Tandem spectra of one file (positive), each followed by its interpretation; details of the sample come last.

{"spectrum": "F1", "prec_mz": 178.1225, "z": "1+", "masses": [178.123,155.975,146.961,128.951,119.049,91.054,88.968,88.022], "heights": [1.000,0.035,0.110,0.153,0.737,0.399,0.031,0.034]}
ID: Fragment formulas: 119.049 C8H7O+, 91.054 C7H7+. The ion is C11H16NO+. Eluted at 670 s.

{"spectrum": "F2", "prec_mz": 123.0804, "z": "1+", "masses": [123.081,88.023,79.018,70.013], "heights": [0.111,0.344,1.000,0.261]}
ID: Ion C8H11O+, likely [M+H]+ of C8H10O; structure open. Eluted at 739 s.
Candidates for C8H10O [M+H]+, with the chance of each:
4-Methylbenzyl alcohol, Cc1ccc(CO)cc1 26%
not listed 74%

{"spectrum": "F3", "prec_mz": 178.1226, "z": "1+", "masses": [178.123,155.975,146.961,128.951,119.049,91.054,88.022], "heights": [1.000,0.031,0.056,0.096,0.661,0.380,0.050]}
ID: Assigned ions: 119.049 C8H7O+, 91.054 C7H7+. The ion is C11H16NO+. Eluted at 761 s.

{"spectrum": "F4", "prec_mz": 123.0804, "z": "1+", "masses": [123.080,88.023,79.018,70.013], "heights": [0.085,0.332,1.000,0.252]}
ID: Ion C8H11O+, likely [M+H]+ of C8H10O; structure open. Eluted at 694 s.
Candidates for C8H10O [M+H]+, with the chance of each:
4-Methylbenzyl alcohol, Cc1ccc(CO)cc1 26%
not listed 74%

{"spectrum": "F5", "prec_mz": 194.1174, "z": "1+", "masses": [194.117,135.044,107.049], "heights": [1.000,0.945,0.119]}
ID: Peaks explained: 135.044 C8H7O2+, 107.049 C7H7O+. The ion is C11H16NO2+. Eluted at 655 s.

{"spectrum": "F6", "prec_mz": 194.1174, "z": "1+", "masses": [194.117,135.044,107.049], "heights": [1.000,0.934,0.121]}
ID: Peaks explained: 135.044 C8H7O2+, 107.049 C7H7O+. The ion is C11H16NO2+. Eluted at 700 s.

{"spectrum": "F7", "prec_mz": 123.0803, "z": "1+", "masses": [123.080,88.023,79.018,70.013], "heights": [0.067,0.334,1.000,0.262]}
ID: Ion C8H11O+, likely [M+H]+ of C8H10O; structure open. Eluted at 648 s.
Candidates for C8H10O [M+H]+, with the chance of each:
4-Methylbenzyl alcohol, Cc1ccc(CO)cc1 26%
not listed 74%

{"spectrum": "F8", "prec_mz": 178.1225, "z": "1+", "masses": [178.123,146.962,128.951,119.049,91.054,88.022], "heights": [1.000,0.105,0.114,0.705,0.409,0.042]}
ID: Fragments: 119.049 C8H7O+, 91.054 C7H7+. The ion is C11H16NO+. Eluted at 716 s.

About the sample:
Acquired on: Q Exactive
Preparation in this study: Natural products mixture analysed on a Q Exactive with a 10 cm C18 column.
Study design: A mixture of natural products from the NIH collection was analysed by LC-MS on a Q Exactive.
Sample: material: NIH natural products mixture; method: Q Exactive, C18 column 10 cm
Study: NIH NP mixture UV
